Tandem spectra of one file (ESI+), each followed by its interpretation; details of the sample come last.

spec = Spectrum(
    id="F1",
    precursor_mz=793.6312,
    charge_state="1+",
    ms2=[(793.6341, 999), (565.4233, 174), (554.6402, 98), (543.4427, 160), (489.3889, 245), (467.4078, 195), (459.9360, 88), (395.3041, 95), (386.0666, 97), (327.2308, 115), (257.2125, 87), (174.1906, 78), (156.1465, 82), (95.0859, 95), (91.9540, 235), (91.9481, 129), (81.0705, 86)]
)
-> Best ion formula, uncertain: C49H86NaO6+. Eluted at 1116 s. Collision energy 27.5.
Peak formulas, by exact mass: 81.0705: C6H9+; 95.0859: C7H11+; 257.2125: C15H29O3+; 489.3889: C29H54NaO4+; 565.4233: C35H58NaO4+; 793.6341: precursor

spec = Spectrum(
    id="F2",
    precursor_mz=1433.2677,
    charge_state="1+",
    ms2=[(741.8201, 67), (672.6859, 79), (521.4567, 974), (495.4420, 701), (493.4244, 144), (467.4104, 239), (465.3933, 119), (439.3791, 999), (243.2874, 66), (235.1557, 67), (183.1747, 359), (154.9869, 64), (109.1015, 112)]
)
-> No annotation. Eluted at 1127 s. Collision energy 27.5.

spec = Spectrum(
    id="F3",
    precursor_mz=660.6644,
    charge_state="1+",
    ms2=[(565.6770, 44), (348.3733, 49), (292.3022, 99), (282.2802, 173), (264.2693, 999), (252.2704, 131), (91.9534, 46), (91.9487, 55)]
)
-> Head-group and chain ions give ceramide: Cer 18:1;O2/26:0, C44H87NO3, [M+H-H2O]+. Eluted at 1141 s. Collision energy 27.5.
Peak formulas, by exact mass: 252.2704: C17H34N+; 264.2693: C18H34N+; 282.2802: C18H36NO+; 292.3022: C20H38N+

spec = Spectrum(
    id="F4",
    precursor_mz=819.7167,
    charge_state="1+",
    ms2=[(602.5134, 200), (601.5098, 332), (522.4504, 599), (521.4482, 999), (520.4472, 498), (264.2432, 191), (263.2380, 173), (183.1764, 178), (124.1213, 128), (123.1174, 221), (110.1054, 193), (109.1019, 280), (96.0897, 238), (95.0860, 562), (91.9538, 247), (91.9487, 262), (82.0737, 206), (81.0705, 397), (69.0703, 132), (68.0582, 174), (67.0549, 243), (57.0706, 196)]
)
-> Composition C50H95N2O6+; not identified further. Another ion of the same compound would help confirm this. Eluted at 1143 s. Collision energy 27.5.
Peak formulas, by exact mass: 57.0706: C4H9+; 67.0549: C5H7+; 69.0703: C5H9+; 81.0705: C6H9+; 95.0860: C7H11+; 109.1019: C8H13+; 123.1174: C9H15+; 183.1764: C12H23O+; 263.2380: C18H31O+; 522.4504: C32H60NO4+; 602.5134: C38H68NO4+

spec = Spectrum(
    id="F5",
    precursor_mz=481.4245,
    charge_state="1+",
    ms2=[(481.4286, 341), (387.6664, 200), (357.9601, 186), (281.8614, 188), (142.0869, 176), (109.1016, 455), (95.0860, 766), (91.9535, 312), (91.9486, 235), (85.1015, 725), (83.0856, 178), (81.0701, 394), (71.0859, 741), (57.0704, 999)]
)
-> Composition C30H57O4+; not identified further. Likely class: Glycerolipids. Possibly formed in the source. Eluted at 1148 s. Collision energy 27.5.
Peak formulas, by exact mass: 57.0704: C4H9+; 71.0859: C5H11+; 81.0701: C6H9+; 83.0856: C6H11+; 85.1015: C6H13+; 95.0860: C7H11+; 109.1016: C8H13+; 481.4286: precursor

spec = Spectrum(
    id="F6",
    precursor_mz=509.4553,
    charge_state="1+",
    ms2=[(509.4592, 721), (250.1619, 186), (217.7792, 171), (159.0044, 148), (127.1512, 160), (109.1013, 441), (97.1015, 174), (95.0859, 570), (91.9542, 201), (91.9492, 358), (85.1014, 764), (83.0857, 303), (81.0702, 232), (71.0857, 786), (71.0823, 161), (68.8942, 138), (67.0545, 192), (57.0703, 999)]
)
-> Composition C32H61O4+; not identified further. Likely class: Glycerolipids. Possibly formed in the source. Eluted at 1151 s. Collision energy 27.5.
Peak formulas, by exact mass: 57.0703: C4H9+; 67.0545: C5H7+; 71.0857: C5H11+; 81.0702: C6H9+; 83.0857: C6H11+; 85.1014: C6H13+; 95.0859: C7H11+; 97.1015: C7H13+; 109.1013: C8H13+; 509.4592: precursor

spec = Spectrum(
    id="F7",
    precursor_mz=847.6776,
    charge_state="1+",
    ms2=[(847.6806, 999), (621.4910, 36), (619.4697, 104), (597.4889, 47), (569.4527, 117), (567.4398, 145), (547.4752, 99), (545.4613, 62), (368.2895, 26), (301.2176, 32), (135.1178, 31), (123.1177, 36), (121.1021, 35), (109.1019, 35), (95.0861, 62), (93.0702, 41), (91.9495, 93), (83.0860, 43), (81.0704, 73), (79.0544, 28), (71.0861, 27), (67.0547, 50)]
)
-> C53H92NaO6+; most likely C53H92O6 as [M+Na]+. No structure assigned. Likely class: Glycerolipids. Eluted at 1156 s. Collision energy 27.5.
Peak formulas, by exact mass: 67.0547: C5H7+; 71.0861: C5H11+; 79.0544: C6H7+; 81.0704: C6H9+; 83.0860: C6H11+; 93.0702: C7H9+; 95.0861: C7H11+; 109.1019: C8H13+; 121.1021: C9H13+; 123.1177: C9H15+; 135.1178: C10H15+; 301.2176: C20H29O2+; 545.4613: C35H61O4+; 569.4527: C35H62NaO4+; 619.4697: C39H64NaO4+; 847.6806: precursor

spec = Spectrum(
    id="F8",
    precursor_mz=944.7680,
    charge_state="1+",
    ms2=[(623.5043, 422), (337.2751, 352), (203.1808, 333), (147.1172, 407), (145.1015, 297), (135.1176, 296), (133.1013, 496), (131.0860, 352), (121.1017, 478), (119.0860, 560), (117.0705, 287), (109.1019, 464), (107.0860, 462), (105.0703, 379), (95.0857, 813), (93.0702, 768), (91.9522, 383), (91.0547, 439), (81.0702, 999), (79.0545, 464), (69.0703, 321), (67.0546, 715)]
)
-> C61H102NO6+; most likely C61H98O6 as [M+NH4]+. No structure assigned. Likely class: Glycerolipids. Eluted at 1156 s. Collision energy 27.5.
Peak formulas, by exact mass: 67.0546: C5H7+; 69.0703: C5H9+; 79.0545: C6H7+; 81.0702: C6H9+; 91.0547: C7H7+; 93.0702: C7H9+; 95.0857: C7H11+; 105.0703: C8H9+; 107.0860: C8H11+; 109.1019: C8H13+; 117.0705: C9H9+; 119.0860: C9H11+; 121.1017: C9H13+; 131.0860: C10H11+; 133.1013: C10H13+; 135.1176: C10H15+; 145.1015: C11H13+; 147.1172: C11H15+; 203.1808: C15H23+; 337.2751: C21H37O3+; 623.5043: C41H67O4+

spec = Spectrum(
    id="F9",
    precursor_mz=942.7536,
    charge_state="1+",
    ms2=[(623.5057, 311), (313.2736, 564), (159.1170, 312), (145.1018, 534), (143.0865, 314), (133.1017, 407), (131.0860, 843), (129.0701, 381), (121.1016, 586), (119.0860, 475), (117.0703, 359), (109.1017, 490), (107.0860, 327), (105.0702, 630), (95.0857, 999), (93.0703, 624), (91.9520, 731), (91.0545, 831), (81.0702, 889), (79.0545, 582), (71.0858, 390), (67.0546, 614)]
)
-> C61H100NO6+; most likely C61H96O6 as [M+NH4]+. No structure assigned. Likely class: Glycerolipids. Eluted at 1156 s. Collision energy 27.5.
Peak formulas, by exact mass: 67.0546: C5H7+; 71.0858: C5H11+; 79.0545: C6H7+; 81.0702: C6H9+; 91.0545: C7H7+; 93.0703: C7H9+; 95.0857: C7H11+; 105.0702: C8H9+; 107.0860: C8H11+; 109.1017: C8H13+; 117.0703: C9H9+; 119.0860: C9H11+; 121.1016: C9H13+; 129.0701: C10H9+; 131.0860: C10H11+; 133.1017: C10H13+; 143.0865: C11H11+; 145.1018: C11H13+; 159.1170: C12H15+; 313.2736: C19H37O3+; 623.5057: C41H67O4+

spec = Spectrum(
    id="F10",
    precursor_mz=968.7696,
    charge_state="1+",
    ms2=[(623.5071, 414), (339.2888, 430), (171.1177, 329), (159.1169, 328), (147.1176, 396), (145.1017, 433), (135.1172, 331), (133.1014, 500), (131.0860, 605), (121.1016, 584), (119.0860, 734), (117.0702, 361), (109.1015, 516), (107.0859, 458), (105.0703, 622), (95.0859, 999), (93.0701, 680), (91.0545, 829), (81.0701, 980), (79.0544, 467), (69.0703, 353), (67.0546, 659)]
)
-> C63H102NO6+; most likely C63H98O6 as [M+NH4]+. No structure assigned. Eluted at 1158 s. Collision energy 27.5.
Peak formulas, by exact mass: 67.0546: C5H7+; 69.0703: C5H9+; 79.0544: C6H7+; 81.0701: C6H9+; 91.0545: C7H7+; 93.0701: C7H9+; 95.0859: C7H11+; 105.0703: C8H9+; 107.0859: C8H11+; 109.1015: C8H13+; 117.0702: C9H9+; 119.0860: C9H11+; 121.1016: C9H13+; 131.0860: C10H11+; 133.1014: C10H13+; 135.1172: C10H15+; 145.1017: C11H13+; 147.1176: C11H15+; 159.1169: C12H15+; 171.1177: C13H15+; 339.2888: C21H39O3+; 623.5071: C41H67O4+

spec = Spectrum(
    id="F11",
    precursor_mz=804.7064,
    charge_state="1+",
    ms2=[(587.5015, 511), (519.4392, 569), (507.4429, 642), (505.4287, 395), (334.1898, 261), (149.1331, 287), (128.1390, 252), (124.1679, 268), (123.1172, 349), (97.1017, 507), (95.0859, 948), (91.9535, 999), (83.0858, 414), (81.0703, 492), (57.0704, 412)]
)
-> Lipid: TG 47:3 (C50H90O6, [M+NH4]+). Eluted at 1159 s. Collision energy 27.5.
Peak formulas, by exact mass: 57.0704: C4H9+; 81.0703: C6H9+; 83.0858: C6H11+; 95.0859: C7H11+; 97.1017: C7H13+; 123.1172: C9H15+; 149.1331: C11H17+; 505.4287: C32H57O4+; 507.4429: C32H59O4+; 519.4392: C33H59O4+; 587.5015: C38H67O4+

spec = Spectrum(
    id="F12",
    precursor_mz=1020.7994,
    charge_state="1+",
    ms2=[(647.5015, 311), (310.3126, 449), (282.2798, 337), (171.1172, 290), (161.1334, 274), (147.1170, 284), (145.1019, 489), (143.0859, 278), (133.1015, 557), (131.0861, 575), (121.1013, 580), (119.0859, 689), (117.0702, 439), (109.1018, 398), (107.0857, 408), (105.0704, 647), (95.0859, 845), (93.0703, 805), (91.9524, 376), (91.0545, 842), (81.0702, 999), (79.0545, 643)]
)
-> Composition C67H106NO6+; not identified further. Likely class: Glycerolipids. Eluted at 1166 s. Collision energy 27.5.
Peak formulas, by exact mass: 79.0545: C6H7+; 81.0702: C6H9+; 91.0545: C7H7+; 93.0703: C7H9+; 95.0859: C7H11+; 105.0704: C8H9+; 107.0857: C8H11+; 109.1018: C8H13+; 117.0702: C9H9+; 119.0859: C9H11+; 121.1013: C9H13+; 131.0861: C10H11+; 133.1015: C10H13+; 143.0859: C11H11+; 145.1019: C11H13+; 147.1170: C11H15+; 161.1334: C12H17+; 171.1172: C13H15+; 282.2798: C18H36NO+; 310.3126: C20H40NO+; 647.5015: C43H67O4+

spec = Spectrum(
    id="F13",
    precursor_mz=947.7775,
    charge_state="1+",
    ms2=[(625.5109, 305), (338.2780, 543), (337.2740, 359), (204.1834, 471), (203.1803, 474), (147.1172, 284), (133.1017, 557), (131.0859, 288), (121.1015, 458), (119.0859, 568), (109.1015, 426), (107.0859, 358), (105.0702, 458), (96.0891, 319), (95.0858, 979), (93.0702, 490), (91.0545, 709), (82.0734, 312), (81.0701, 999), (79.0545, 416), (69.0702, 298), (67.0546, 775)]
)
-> Composition C60H103N2O6+; not identified further. Another ion of the same compound would help confirm this. Eluted at 1166 s. Collision energy 27.5.
Peak formulas, by exact mass: 67.0546: C5H7+; 69.0702: C5H9+; 79.0545: C6H7+; 81.0701: C6H9+; 91.0545: C7H7+; 93.0702: C7H9+; 95.0858: C7H11+; 105.0702: C8H9+; 107.0859: C8H11+; 109.1015: C8H13+; 119.0859: C9H11+; 121.1015: C9H13+; 131.0859: C10H11+; 133.1017: C10H13+; 147.1172: C11H15+; 203.1803: C15H23+; 337.2740: C21H37O3+

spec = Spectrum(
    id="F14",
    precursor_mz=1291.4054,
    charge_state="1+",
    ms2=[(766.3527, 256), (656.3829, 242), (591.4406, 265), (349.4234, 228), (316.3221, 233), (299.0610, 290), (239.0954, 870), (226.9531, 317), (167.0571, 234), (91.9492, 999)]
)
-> Unassigned. Eluted at 1172 s. Collision energy 27.5.

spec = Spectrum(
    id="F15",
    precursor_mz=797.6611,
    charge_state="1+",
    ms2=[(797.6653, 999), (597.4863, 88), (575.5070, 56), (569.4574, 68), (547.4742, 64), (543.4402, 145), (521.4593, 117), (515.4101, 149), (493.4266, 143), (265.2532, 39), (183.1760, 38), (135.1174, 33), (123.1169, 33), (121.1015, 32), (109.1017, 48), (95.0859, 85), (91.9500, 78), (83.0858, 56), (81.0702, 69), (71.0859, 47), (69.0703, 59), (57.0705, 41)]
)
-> C49H90NaO6+; most likely C49H90O6 as [M+Na]+. No structure assigned. Likely class: Glycerolipids. Eluted at 1174 s. Collision energy 27.5.
Peak formulas, by exact mass: 57.0705: C4H9+; 69.0703: C5H9+; 71.0859: C5H11+; 81.0702: C6H9+; 83.0858: C6H11+; 95.0859: C7H11+; 109.1017: C8H13+; 121.1015: C9H13+; 123.1169: C9H15+; 135.1174: C10H15+; 183.1760: C12H23O+; 569.4574: C35H62NaO4+; 597.4863: C37H66NaO4+; 797.6653: precursor

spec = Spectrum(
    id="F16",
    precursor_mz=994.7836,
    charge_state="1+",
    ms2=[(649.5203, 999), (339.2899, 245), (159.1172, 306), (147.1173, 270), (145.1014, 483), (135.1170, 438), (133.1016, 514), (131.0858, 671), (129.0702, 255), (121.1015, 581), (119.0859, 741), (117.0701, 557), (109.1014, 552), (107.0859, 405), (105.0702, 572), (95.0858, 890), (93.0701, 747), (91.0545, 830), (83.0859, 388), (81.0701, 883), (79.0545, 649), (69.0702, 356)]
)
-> Composition C65H104NO6+; not identified further. Likely class: Glycerolipids. Eluted at 1177 s. Collision energy 27.5.
Peak formulas, by exact mass: 69.0702: C5H9+; 79.0545: C6H7+; 81.0701: C6H9+; 83.0859: C6H11+; 91.0545: C7H7+; 93.0701: C7H9+; 95.0858: C7H11+; 105.0702: C8H9+; 107.0859: C8H11+; 109.1014: C8H13+; 117.0701: C9H9+; 119.0859: C9H11+; 121.1015: C9H13+; 129.0702: C10H9+; 131.0858: C10H11+; 133.1016: C10H13+; 135.1170: C10H15+; 145.1014: C11H13+; 147.1173: C11H15+; 159.1172: C12H15+; 339.2899: C21H39O3+; 649.5203: C43H69O4+

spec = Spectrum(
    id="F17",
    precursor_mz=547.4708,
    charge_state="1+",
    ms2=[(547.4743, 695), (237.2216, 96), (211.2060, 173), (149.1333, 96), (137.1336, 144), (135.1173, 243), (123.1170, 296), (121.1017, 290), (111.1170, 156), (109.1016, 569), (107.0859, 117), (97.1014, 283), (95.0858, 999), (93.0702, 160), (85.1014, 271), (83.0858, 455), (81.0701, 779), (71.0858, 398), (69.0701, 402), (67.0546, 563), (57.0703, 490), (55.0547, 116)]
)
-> Composition C35H63O4+; not identified further. Eluted at 1177 s. Collision energy 27.5.
Peak formulas, by exact mass: 55.0547: C4H7+; 57.0703: C4H9+; 67.0546: C5H7+; 69.0701: C5H9+; 71.0858: C5H11+; 81.0701: C6H9+; 83.0858: C6H11+; 85.1014: C6H13+; 93.0702: C7H9+; 95.0858: C7H11+; 97.1014: C7H13+; 107.0859: C8H11+; 109.1016: C8H13+; 111.1170: C8H15+; 121.1017: C9H13+; 123.1170: C9H15+; 135.1173: C10H15+; 137.1336: C10H17+; 149.1333: C11H17+; 211.2060: C14H27O+; 237.2216: C16H29O+; 547.4743: precursor

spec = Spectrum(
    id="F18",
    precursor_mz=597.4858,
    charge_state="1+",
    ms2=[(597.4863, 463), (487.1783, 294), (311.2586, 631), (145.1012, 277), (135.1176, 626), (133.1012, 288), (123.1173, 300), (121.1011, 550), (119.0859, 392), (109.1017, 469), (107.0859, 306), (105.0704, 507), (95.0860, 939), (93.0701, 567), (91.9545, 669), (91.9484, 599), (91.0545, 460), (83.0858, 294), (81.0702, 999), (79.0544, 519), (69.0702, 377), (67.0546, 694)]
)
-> Composition C37H66NaO4+; not identified further. Another ion of the same compound would help confirm this. Eluted at 1177 s. Collision energy 27.5.
Peak formulas, by exact mass: 67.0546: C5H7+; 69.0702: C5H9+; 79.0544: C6H7+; 81.0702: C6H9+; 83.0858: C6H11+; 91.0545: C7H7+; 93.0701: C7H9+; 95.0860: C7H11+; 105.0704: C8H9+; 107.0859: C8H11+; 109.1017: C8H13+; 119.0859: C9H11+; 121.1011: C9H13+; 123.1173: C9H15+; 133.1012: C10H13+; 135.1176: C10H15+; 145.1012: C11H13+; 597.4863: precursor

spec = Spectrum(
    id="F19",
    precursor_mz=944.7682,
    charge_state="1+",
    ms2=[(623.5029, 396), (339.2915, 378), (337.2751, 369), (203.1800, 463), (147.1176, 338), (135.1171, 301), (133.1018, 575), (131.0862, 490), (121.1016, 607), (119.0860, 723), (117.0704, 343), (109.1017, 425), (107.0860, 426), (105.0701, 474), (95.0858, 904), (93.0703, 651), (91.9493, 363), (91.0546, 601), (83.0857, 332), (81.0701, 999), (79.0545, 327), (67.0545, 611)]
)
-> Best ion formula, uncertain: C61H102NO6+. Another ion of the same compound would help confirm this. Eluted at 1179 s. Collision energy 27.5.
Peak formulas, by exact mass: 67.0545: C5H7+; 79.0545: C6H7+; 81.0701: C6H9+; 83.0857: C6H11+; 91.0546: C7H7+; 93.0703: C7H9+; 95.0858: C7H11+; 105.0701: C8H9+; 107.0860: C8H11+; 109.1017: C8H13+; 117.0704: C9H9+; 119.0860: C9H11+; 121.1016: C9H13+; 131.0862: C10H11+; 133.1018: C10H13+; 135.1171: C10H15+; 147.1176: C11H15+; 203.1800: C15H23+; 337.2751: C21H37O3+; 339.2915: C21H39O3+; 623.5029: C41H67O4+

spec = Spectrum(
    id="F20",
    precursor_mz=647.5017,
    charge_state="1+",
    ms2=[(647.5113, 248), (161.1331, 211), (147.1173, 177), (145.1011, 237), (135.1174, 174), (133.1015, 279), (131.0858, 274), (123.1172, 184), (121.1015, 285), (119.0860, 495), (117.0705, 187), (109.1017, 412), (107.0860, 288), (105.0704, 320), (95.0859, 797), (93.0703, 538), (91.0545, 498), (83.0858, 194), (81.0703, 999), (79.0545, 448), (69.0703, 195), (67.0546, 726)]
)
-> Composition C41H68NaO4+; not identified further. Another ion of the same compound would help confirm this. Eluted at 1197 s. Collision energy 27.5.
Peak formulas, by exact mass: 67.0546: C5H7+; 69.0703: C5H9+; 79.0545: C6H7+; 81.0703: C6H9+; 83.0858: C6H11+; 91.0545: C7H7+; 93.0703: C7H9+; 95.0859: C7H11+; 105.0704: C8H9+; 107.0860: C8H11+; 109.1017: C8H13+; 117.0705: C9H9+; 119.0860: C9H11+; 121.1015: C9H13+; 123.1172: C9H15+; 131.0858: C10H11+; 133.1015: C10H13+; 135.1174: C10H15+; 145.1011: C11H13+; 147.1173: C11H15+; 161.1331: C12H17+

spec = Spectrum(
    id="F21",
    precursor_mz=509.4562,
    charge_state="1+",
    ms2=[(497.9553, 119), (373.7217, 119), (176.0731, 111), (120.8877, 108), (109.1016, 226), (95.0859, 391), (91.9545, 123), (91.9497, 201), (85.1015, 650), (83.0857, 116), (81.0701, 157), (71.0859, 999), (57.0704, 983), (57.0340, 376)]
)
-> Best ion formula, uncertain: C32H61O4+. Eluted at 1200 s. Collision energy 27.5.
Peak formulas, by exact mass: 57.0340: C3H5O+; 57.0704: C4H9+; 71.0859: C5H11+; 81.0701: C6H9+; 83.0857: C6H11+; 85.1015: C6H13+; 95.0859: C7H11+; 109.1016: C8H13+

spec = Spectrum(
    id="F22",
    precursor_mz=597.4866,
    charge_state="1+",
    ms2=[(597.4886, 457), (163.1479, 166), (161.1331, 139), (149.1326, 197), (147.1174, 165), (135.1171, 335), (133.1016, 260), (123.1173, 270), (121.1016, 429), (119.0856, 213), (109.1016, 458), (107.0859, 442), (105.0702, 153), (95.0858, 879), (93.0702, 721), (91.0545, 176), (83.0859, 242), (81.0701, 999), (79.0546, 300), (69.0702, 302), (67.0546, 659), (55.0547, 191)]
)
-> Composition C37H66NaO4+; not identified further. Another ion of the same compound would help confirm this. Eluted at 1202 s. Collision energy 27.5.
Peak formulas, by exact mass: 55.0547: C4H7+; 67.0546: C5H7+; 69.0702: C5H9+; 79.0546: C6H7+; 81.0701: C6H9+; 83.0859: C6H11+; 91.0545: C7H7+; 93.0702: C7H9+; 95.0858: C7H11+; 105.0702: C8H9+; 107.0859: C8H11+; 109.1016: C8H13+; 119.0856: C9H11+; 121.1016: C9H13+; 123.1173: C9H15+; 133.1016: C10H13+; 135.1171: C10H15+; 147.1174: C11H15+; 149.1326: C11H17+; 161.1331: C12H17+; 163.1479: C12H19+; 597.4886: precursor

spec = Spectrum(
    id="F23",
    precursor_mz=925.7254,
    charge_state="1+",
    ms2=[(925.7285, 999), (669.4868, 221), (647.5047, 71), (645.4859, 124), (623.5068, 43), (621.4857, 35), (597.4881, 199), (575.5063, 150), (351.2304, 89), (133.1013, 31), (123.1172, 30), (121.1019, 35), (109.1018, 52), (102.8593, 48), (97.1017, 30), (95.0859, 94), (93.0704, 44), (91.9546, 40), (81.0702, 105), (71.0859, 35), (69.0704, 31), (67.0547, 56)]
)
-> C59H98NaO6+; most likely C59H98O6 as [M+Na]+. No structure assigned. Likely class: Glycerolipids. Eluted at 1204 s. Collision energy 27.5.
Peak formulas, by exact mass: 67.0547: C5H7+; 69.0704: C5H9+; 71.0859: C5H11+; 81.0702: C6H9+; 93.0704: C7H9+; 95.0859: C7H11+; 97.1017: C7H13+; 109.1018: C8H13+; 121.1019: C9H13+; 123.1172: C9H15+; 133.1013: C10H13+; 669.4868: C43H66NaO4+; 925.7285: precursor

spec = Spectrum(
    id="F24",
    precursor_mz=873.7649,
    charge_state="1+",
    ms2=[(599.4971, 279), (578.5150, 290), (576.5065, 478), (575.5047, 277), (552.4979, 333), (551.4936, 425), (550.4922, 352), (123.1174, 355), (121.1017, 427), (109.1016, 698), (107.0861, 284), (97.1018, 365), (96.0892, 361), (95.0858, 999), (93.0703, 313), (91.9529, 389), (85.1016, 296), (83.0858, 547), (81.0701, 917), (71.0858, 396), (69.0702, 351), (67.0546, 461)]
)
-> Composition C54H101N2O6+; not identified further. Another ion of the same compound would help confirm this. Eluted at 1209 s. Collision energy 27.5.
Peak formulas, by exact mass: 67.0546: C5H7+; 69.0702: C5H9+; 71.0858: C5H11+; 81.0701: C6H9+; 83.0858: C6H11+; 85.1016: C6H13+; 93.0703: C7H9+; 95.0858: C7H11+; 97.1018: C7H13+; 107.0861: C8H11+; 109.1016: C8H13+; 121.1017: C9H13+; 123.1174: C9H15+; 552.4979: C34H66NO4+; 578.5150: C36H68NO4+; 599.4971: C34H67N2O6+

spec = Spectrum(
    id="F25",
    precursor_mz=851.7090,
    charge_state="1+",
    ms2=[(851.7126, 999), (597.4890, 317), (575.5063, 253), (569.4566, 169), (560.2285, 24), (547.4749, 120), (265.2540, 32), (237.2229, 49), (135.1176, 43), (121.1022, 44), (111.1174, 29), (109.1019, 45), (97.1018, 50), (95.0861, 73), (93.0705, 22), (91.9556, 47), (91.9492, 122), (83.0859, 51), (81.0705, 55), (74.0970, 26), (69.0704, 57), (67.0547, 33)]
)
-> C53H96NaO6+; most likely C53H96O6 as [M+Na]+. No structure assigned. Eluted at 1210 s. Collision energy 27.5.
Peak formulas, by exact mass: 67.0547: C5H7+; 69.0704: C5H9+; 81.0705: C6H9+; 83.0859: C6H11+; 93.0705: C7H9+; 95.0861: C7H11+; 97.1018: C7H13+; 109.1019: C8H13+; 111.1174: C8H15+; 121.1022: C9H13+; 135.1176: C10H15+; 237.2229: C16H29O+; 265.2540: C18H33O+; 851.7126: precursor

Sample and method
Mass spectrometer: Thermo Q Exactive Orbitrap
Sample: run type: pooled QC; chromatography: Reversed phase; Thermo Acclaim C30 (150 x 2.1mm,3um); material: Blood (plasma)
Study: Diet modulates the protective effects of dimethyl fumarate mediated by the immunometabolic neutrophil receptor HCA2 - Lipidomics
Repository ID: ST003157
